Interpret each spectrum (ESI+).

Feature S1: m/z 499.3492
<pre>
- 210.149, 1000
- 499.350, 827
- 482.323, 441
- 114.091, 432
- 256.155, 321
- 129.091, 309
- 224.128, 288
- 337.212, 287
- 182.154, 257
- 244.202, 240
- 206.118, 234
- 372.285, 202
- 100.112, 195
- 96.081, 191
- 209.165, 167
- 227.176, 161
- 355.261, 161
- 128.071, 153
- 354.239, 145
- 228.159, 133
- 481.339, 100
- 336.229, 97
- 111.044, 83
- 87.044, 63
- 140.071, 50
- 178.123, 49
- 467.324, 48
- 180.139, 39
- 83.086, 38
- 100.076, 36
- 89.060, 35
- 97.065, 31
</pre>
Likely formula C25H46N4O6 ([M+H]+, ion C25H47N4O6+). tR 5.3 min.
Peak assignments: 87.044 C4H7O2+ | 96.081 C6H10N+ | 100.112 C6H14N+ | 111.044 C6H7O2+ | 114.091 C6H12NO+ | 128.071 C6H10NO2+ | 129.091 C7H13O2+ | 140.071 C7H10NO2+ | 178.123 C11H16NO+ | 182.154 C11H20NO+ | 206.118 C12H16NO2+ | 209.165 C12H21N2O+ | 210.149 C12H20NO2+ | 224.128 C12H18NO3+ | 227.176 C12H23N2O2+ | 228.159 C12H22NO3+ | 244.202 C12H26N3O2+ | 256.155 C13H22NO4+ | 336.229 C18H30N3O3+ | 337.212 C18H29N2O4+ | 354.239 C18H32N3O4+ | 372.285 C19H38N3O4+ | 467.324 C24H43N4O5+ | 481.339 C25H45N4O5+ | 482.323 C25H44N3O6+ | 499.350 C25H47N4O6+ (precursor)

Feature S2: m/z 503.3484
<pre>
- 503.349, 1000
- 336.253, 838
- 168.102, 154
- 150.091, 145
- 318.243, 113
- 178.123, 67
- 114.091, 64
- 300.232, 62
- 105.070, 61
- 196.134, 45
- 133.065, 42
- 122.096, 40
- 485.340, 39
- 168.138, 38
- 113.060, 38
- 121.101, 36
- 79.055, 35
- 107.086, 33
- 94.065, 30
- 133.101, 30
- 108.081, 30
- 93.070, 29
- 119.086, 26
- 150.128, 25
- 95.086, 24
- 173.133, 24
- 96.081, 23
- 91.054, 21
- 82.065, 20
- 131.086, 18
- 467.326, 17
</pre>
Composition C29H47N2O5+; not identified further. tR 5.3 min.
Peak assignments: 79.055 C6H7+ | 105.070 C8H9+ | 113.060 C6H9O2+ | 114.091 C6H12NO+ | 121.101 C9H13+ | 122.096 C8H12N+ | 133.065 C9H9O+ | 150.091 C9H12NO+ | 168.102 C9H14NO2+ | 168.138 C10H18NO+ | 178.123 C11H16NO+ | 196.134 C11H18NO2+ | 300.232 C20H30NO+ | 318.243 C20H32NO2+ | 336.253 C20H34NO3+ | 503.349 C29H47N2O5+ (precursor)

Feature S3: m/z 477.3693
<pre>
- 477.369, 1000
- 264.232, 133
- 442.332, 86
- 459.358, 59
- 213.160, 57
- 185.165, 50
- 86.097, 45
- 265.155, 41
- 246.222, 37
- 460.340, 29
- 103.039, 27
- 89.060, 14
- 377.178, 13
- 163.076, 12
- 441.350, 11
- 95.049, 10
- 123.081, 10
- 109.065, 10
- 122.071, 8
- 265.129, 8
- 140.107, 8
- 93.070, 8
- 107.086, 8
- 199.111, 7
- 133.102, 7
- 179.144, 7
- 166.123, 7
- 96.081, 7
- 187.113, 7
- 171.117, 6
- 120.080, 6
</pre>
Tentative composition C28H49N2O4+. tR 5.5 min.
Peak assignments: 86.097 C5H12N+ | 93.070 C7H9+ | 95.049 C6H7O+ | 96.081 C6H10N+ | 103.039 C4H7O3+ | 107.086 C8H11+ | 109.065 C7H9O+ | 120.080 C8H10N+ | 123.081 C8H11O+ | 133.102 C10H13+ | 140.107 C8H14NO+ | 163.076 C10H11O2+ | 166.123 C10H16NO+ | 171.117 C13H15+ | 185.165 C10H21N2O+ | 187.113 C13H15O+ | 199.111 C14H15O+ | 213.160 C11H21N2O2+ | 246.222 C17H28N+ | 264.232 C17H30NO+ | 265.155 C14H21N2O3+ | 442.332 C28H44NO3+ | 459.358 C28H47N2O3+ | 477.369 C28H49N2O4+ (precursor)

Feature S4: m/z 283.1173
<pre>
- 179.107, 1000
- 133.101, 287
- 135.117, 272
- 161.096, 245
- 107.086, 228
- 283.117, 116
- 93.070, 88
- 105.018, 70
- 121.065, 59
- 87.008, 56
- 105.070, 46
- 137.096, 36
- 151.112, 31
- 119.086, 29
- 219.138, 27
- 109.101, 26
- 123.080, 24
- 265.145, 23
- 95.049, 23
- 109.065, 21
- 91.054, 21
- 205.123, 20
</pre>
Likely formula C14H18O6 ([M+H]+, ion C14H19O6+). tR 5.6 min.
Peak assignments: 87.008 C3H3O3+ | 93.070 C7H9+ | 105.018 C3H5O4+ | 105.070 C8H9+ | 107.086 C8H11+ | 121.065 C8H9O+ | 133.101 C10H13+ | 135.117 C10H15+ | 161.096 C11H13O+ | 179.107 C11H15O2+ | 283.117 C14H19O6+ (precursor)

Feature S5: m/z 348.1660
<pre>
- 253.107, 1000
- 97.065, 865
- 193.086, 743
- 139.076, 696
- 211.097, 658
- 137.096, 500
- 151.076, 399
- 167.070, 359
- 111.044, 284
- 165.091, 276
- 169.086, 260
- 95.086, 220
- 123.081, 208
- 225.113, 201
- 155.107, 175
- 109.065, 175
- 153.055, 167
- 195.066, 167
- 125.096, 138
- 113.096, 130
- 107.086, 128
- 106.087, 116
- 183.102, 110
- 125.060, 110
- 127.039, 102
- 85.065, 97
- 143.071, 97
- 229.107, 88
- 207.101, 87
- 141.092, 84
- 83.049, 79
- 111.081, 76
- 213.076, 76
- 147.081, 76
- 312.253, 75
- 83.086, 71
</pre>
Likely formula C15H22O8 ([M+NH4]+, ion C15H26NO8+). tR 5.7 min.
Peak assignments: 83.049 C5H7O+ | 83.086 C6H11+ | 85.065 C5H9O+ | 95.086 C7H11+ | 97.065 C6H9O+ | 107.086 C8H11+ | 109.065 C7H9O+ | 111.044 C6H7O2+ | 111.081 C7H11O+ | 113.096 C7H13O+ | 123.081 C8H11O+ | 125.060 C7H9O2+ | 125.096 C8H13O+ | 127.039 C6H7O3+ | 137.096 C9H13O+ | 139.076 C8H11O2+ | 141.092 C8H13O2+ | 143.071 C7H11O3+ | 147.081 C10H11O+ | 151.076 C9H11O2+ | 153.055 C8H9O3+ | 155.107 C9H15O2+ | 165.091 C10H13O2+ | 167.070 C9H11O3+ | 169.086 C9H13O3+ | 183.102 C10H15O3+ | 207.101 C12H15O3+ | 211.097 C11H15O4+ | 213.076 C10H13O5+ | 225.113 C12H17O4+ | 229.107 C11H17O5+ | 253.107 C13H17O5+

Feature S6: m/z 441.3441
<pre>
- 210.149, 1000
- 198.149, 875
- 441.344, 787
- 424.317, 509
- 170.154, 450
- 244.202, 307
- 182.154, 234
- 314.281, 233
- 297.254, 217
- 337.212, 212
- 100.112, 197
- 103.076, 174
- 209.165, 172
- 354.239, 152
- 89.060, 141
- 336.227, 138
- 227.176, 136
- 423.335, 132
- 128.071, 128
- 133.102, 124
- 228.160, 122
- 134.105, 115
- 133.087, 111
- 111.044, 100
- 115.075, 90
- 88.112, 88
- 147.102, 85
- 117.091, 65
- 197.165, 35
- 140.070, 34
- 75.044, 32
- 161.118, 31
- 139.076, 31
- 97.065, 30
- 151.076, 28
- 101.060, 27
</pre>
Likely formula C23H44N4O4 ([M+H]+, ion C23H45N4O4+). tR 5.8 min.
Peak assignments: 88.112 C5H14N+ | 100.112 C6H14N+ | 103.076 C5H11O2+ | 111.044 C6H7O2+ | 115.075 C6H11O2+ | 117.091 C6H13O2+ | 128.071 C6H10NO2+ | 133.102 C10H13+ | 147.102 C7H15O3+ | 170.154 C10H20NO+ | 182.154 C11H20NO+ | 198.149 C11H20NO2+ | 209.165 C12H21N2O+ | 210.149 C12H20NO2+ | 227.176 C12H23N2O2+ | 228.160 C12H22NO3+ | 244.202 C12H26N3O2+ | 297.254 C17H33N2O2+ | 314.281 C17H36N3O2+ | 354.239 C18H32N3O4+ | 424.317 C23H42N3O4+ | 441.344 C23H45N4O4+ (precursor)

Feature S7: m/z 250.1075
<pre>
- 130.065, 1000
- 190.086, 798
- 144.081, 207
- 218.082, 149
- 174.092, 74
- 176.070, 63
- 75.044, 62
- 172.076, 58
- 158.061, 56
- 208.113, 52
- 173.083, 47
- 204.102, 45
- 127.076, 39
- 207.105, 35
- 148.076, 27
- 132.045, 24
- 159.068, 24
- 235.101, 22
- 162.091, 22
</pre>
Likely formula C13H15NO4 ([M+H]+, ion C13H16NO4+). tR 5.8 min.
Peak assignments: 75.044 C3H7O2+ | 130.065 C9H8N+ | 144.081 C10H10N+ | 158.061 C10H8NO+ | 172.076 C11H10NO+ | 174.092 C11H12NO+ | 176.070 C10H10NO2+ | 190.086 C11H12NO2+ | 204.102 C12H14NO2+ | 218.082 C12H12NO3+

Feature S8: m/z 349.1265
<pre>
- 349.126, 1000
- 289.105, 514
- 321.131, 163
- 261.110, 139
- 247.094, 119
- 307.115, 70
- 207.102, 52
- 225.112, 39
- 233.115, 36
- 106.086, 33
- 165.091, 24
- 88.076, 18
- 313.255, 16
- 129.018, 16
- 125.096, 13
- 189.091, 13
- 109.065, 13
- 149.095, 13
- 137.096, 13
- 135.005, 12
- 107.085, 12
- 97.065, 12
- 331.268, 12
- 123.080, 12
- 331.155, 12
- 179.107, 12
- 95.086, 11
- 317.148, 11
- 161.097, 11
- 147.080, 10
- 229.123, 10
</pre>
Likely formula C16H22O7 ([M+Na]+, ion C16H22NaO7+). tR 5.9 min.
Peak assignments: 165.091 C10H13O2+ | 207.102 C12H15O3+ | 225.112 C12H17O4+ | 233.115 C12H18NaO3+ | 247.094 C12H16NaO4+ | 261.110 C13H18NaO4+ | 289.105 C14H18NaO5+ | 307.115 C14H20NaO6+ | 321.131 C15H22NaO6+ | 349.126 C16H22NaO7+ (precursor)

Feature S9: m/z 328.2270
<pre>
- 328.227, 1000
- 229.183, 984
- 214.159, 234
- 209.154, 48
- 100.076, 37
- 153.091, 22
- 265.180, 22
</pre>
Tentative composition C21H30NO2+. tR 6.0 min.
Peak assignments: 209.154 C13H21O2+ | 214.159 C15H20N+ | 229.183 C16H23N+• | 328.227 C21H30NO2+ (precursor)

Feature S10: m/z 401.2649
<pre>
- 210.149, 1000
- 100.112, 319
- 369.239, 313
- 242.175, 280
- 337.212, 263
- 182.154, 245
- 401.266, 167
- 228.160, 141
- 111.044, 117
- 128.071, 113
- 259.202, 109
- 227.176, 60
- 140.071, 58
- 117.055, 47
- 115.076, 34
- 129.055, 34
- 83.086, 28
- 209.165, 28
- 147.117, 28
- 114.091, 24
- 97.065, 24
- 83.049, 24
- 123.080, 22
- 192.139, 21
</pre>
Likely formula C20H36N2O6 ([M+H]+, ion C20H37N2O6+). Likely class: Fatty Acyls. tR 6.3 min.
Peak assignments: 100.112 C6H14N+ | 111.044 C6H7O2+ | 117.055 C5H9O3+ | 128.071 C6H10NO2+ | 140.071 C7H10NO2+ | 182.154 C11H20NO+ | 210.149 C12H20NO2+ | 227.176 C12H23N2O2+ | 228.160 C12H22NO3+ | 242.175 C13H24NO3+ | 259.202 C13H27N2O3+ | 337.212 C18H29N2O4+ | 369.239 C19H33N2O5+ | 401.266 C20H37N2O6+ (precursor)
Structure candidates for C20H36N2O6 [M+H]+, most likely first: COC(=O)CCCCC(=O)NCCCCCCNC(=O)CCCCC(=O)OC 24% | O=C(O)CCCCCC(=O)NCCCCCCNC(=O)CCCCCC(=O)O 3% | none of these 73%

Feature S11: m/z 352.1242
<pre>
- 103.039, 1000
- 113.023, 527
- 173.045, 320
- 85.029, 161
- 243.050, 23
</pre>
Level 4: C13H22NO10+. tR 6.4 min.
Peak assignments: 85.029 C4H5O2+ | 103.039 C4H7O3+ | 113.023 C5H5O3+ | 173.045 C7H9O5+

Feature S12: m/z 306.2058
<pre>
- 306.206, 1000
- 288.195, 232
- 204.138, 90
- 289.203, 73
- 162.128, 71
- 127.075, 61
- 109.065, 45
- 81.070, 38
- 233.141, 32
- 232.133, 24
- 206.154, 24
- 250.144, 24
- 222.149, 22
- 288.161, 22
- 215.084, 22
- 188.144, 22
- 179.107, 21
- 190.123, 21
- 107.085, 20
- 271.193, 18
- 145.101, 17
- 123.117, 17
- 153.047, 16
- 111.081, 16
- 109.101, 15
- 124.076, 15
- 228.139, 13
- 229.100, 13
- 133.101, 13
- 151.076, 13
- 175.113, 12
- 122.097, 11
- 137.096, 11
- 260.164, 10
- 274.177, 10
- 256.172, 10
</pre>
Likely formula C18H27NO3 ([M+H]+, ion C18H28NO3+). tR 6.6 min.
Peak assignments: 81.070 C6H9+ | 107.085 C8H11+ | 109.065 C7H9O+ | 109.101 C8H13+ | 111.081 C7H11O+ | 122.097 C8H12N+ | 123.117 C9H15+ | 124.076 C7H10NO+ | 127.075 C7H11O2+ | 133.101 C10H13+ | 137.096 C9H13O+ | 145.101 C11H13+ | 151.076 C9H11O2+ | 162.128 C11H16N+ | 175.113 C12H15O+ | 179.107 C11H15O2+ | 188.144 C13H18N+ | 190.123 C12H16NO+ | 204.138 C13H18NO+ | 206.154 C13H20NO+ | 222.149 C13H20NO2+ | 228.139 C15H18NO+ | 232.133 C14H18NO2+ | 233.141 C14H19NO2+• | 250.144 C14H20NO3+ | 260.164 C16H22NO2+ | 288.195 C18H26NO2+ | 289.203 C18H27NO2+• | 306.206 C18H28NO3+ (precursor)

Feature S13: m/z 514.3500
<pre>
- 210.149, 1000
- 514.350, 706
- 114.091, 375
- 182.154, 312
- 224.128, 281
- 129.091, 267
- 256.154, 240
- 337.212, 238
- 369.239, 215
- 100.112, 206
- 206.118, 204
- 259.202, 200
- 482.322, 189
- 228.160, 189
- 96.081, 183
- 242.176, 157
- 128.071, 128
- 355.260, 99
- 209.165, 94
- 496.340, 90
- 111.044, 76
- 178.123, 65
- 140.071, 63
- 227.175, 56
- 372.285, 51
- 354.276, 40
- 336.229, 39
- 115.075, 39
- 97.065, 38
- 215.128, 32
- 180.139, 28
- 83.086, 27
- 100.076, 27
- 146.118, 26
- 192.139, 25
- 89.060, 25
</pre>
Likely formula C26H47N3O7 ([M+H]+, ion C26H48N3O7+). tR 6.6 min.
Peak assignments: 96.081 C6H10N+ | 100.112 C6H14N+ | 111.044 C6H7O2+ | 114.091 C6H12NO+ | 128.071 C6H10NO2+ | 129.091 C7H13O2+ | 140.071 C7H10NO2+ | 178.123 C11H16NO+ | 182.154 C11H20NO+ | 206.118 C12H16NO2+ | 209.165 C12H21N2O+ | 210.149 C12H20NO2+ | 224.128 C12H18NO3+ | 227.175 C12H23N2O2+ | 228.160 C12H22NO3+ | 242.176 C13H24NO3+ | 256.154 C13H22NO4+ | 259.202 C13H27N2O3+ | 337.212 C18H29N2O4+ | 354.276 C19H36N3O3+ | 355.260 C19H35N2O4+ | 369.239 C19H33N2O5+ | 372.285 C19H38N3O4+ | 482.322 C25H44N3O6+ | 496.340 C26H46N3O6+ | 514.350 C26H48N3O7+ (precursor)
Structure candidates for C26H47N3O7 [M+H]+, most likely first: COC(=O)CCCCCNC(=O)CCCCCNC(=O)CCCCCNC(=O)CCCCC(=O)OC 46% | none of these 54%

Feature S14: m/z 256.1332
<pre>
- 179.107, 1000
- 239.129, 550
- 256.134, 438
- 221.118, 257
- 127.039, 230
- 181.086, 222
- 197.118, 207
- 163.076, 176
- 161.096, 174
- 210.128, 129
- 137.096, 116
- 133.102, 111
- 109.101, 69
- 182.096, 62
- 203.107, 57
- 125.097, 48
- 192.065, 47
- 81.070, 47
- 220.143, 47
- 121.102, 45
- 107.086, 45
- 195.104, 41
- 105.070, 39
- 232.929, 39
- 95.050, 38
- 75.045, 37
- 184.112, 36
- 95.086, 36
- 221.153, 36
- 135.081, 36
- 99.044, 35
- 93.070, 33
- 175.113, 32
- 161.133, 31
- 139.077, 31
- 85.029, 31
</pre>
Composition C16H18NO2+; not identified further. tR 6.6 min.
Peak assignments: 81.070 C6H9+ | 107.086 C8H11+ | 109.101 C8H13+ | 121.102 C9H13+ | 125.097 C8H13O+ | 133.102 C10H13+ | 137.096 C9H13O+ | 161.096 C11H13O+ | 163.076 C10H11O2+ | 179.107 C11H15O2+ | 182.096 C13H12N+ | 203.107 C13H15O2+ | 210.128 C15H16N+ | 256.134 C16H18NO2+ (precursor)

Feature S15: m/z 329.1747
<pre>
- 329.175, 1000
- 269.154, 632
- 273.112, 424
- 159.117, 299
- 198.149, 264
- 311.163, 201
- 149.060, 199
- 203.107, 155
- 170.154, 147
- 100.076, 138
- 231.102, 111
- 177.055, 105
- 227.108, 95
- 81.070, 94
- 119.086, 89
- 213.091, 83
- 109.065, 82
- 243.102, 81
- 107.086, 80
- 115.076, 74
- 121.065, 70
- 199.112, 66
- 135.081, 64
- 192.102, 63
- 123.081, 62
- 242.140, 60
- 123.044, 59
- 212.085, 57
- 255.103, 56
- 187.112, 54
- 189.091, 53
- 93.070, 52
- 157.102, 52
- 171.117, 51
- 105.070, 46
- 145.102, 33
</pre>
Composition C20H25O4+; not identified further. tR 6.7 min.
Peak assignments: 81.070 C6H9+ | 93.070 C7H9+ | 105.070 C8H9+ | 107.086 C8H11+ | 109.065 C7H9O+ | 115.076 C6H11O2+ | 119.086 C9H11+ | 121.065 C8H9O+ | 123.044 C7H7O2+ | 123.081 C8H11O+ | 135.081 C9H11O+ | 145.102 C11H13+ | 149.060 C9H9O2+ | 157.102 C12H13+ | 159.117 C12H15+ | 171.117 C13H15+ | 177.055 C10H9O3+ | 187.112 C13H15O+ | 189.091 C12H13O2+ | 199.112 C14H15O+ | 203.107 C13H15O2+ | 213.091 C14H13O2+ | 227.108 C15H15O2+ | 231.102 C14H15O3+ | 243.102 C15H15O3+ | 269.154 C18H21O2+ | 273.112 C16H17O4+ | 329.175 C20H25O4+ (precursor)

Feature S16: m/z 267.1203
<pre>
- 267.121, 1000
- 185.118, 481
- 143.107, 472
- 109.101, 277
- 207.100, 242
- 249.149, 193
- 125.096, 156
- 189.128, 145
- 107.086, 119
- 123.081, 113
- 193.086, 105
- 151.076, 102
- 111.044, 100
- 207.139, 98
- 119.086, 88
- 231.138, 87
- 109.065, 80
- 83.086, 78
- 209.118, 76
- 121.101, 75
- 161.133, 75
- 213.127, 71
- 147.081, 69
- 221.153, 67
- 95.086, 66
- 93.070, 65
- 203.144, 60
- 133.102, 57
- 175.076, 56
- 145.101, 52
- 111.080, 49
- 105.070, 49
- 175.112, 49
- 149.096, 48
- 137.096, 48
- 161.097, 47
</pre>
Likely formula C12H20O5 ([M+Na]+, ion C12H20NaO5+). tR 6.8 min.
Peak assignments: 83.086 C6H11+ | 93.070 C7H9+ | 95.086 C7H11+ | 105.070 C8H9+ | 107.086 C8H11+ | 109.065 C7H9O+ | 109.101 C8H13+ | 111.044 C6H7O2+ | 111.080 C7H11O+ | 119.086 C9H11+ | 121.101 C9H13+ | 123.081 C8H11O+ | 125.096 C8H13O+ | 133.102 C10H13+ | 137.096 C9H13O+ | 143.107 C8H15O2+ | 145.101 C11H13+ | 147.081 C10H11O+ | 149.096 C10H13O+ | 151.076 C9H11O2+ | 161.097 C11H13O+ | 175.076 C11H11O2+ | 175.112 C12H15O+ | 185.118 C10H17O3+ | 193.086 C11H13O3+ | 207.100 C10H16NaO3+ | 209.118 C12H17O3+ | 267.121 C12H20NaO5+ (precursor)

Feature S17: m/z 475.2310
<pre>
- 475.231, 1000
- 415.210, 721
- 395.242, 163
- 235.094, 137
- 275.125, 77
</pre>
Likely formula C24H36O8 ([M+Na]+, ion C24H36NaO8+). tR 6.8 min.
Peak assignments: 235.094 C11H16NaO4+ | 275.125 C14H20NaO4+ | 415.210 C22H32NaO6+ | 475.231 C24H36NaO8+ (precursor)
Structure candidates for C24H36O8 [M+Na]+, most likely first: Botcinin J, CCCCCCC(=O)C=CC(=O)OC1C(C)OC2(C)C(OC(C)=O)C(C)C(=O)OC2C1C 6% | Forskolin J, C=CC1(C)CC(=O)C2(O)C(C)(O1)C(OC(C)=O)C(OC(C)=O)C1C(C)(C)CCC(O)C12C 4% | none of these 90%

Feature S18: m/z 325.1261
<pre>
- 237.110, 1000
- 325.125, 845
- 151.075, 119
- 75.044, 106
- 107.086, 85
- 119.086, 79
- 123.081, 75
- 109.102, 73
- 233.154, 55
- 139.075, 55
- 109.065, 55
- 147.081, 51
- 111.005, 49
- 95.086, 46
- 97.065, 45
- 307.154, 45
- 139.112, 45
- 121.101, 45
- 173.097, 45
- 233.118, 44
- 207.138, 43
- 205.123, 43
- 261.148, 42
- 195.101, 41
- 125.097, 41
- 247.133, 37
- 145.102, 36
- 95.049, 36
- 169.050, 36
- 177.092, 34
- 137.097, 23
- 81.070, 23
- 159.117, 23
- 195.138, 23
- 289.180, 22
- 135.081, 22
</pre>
Likely formula C14H22O7 ([M+Na]+, ion C14H22NaO7+). tR 7.0 min.
Peak assignments: 75.044 C3H7O2+ | 95.086 C7H11+ | 97.065 C6H9O+ | 107.086 C8H11+ | 109.065 C7H9O+ | 109.102 C8H13+ | 111.005 C3H4NaO3+ | 119.086 C9H11+ | 121.101 C9H13+ | 123.081 C8H11O+ | 125.097 C8H13O+ | 139.075 C8H11O2+ | 139.112 C9H15O+ | 147.081 C10H11O+ | 151.075 C9H11O2+ | 173.097 C12H13O+ | 195.101 C11H15O3+ | 205.123 C13H17O2+ | 207.138 C13H19O2+ | 233.118 C14H17O3+ | 237.110 C11H18NaO4+ | 325.125 C14H22NaO7+ (precursor)

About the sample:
Species: Pseudo-nitzschia galaxiae
Acquired on: Q-Exactive
Study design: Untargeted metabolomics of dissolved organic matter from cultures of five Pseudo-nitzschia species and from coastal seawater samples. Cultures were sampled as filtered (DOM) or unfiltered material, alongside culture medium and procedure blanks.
Material: culture dissolved organic matter
Extract: unfiltered
Data set: Pseudonitzschia Metabolomes
MassIVE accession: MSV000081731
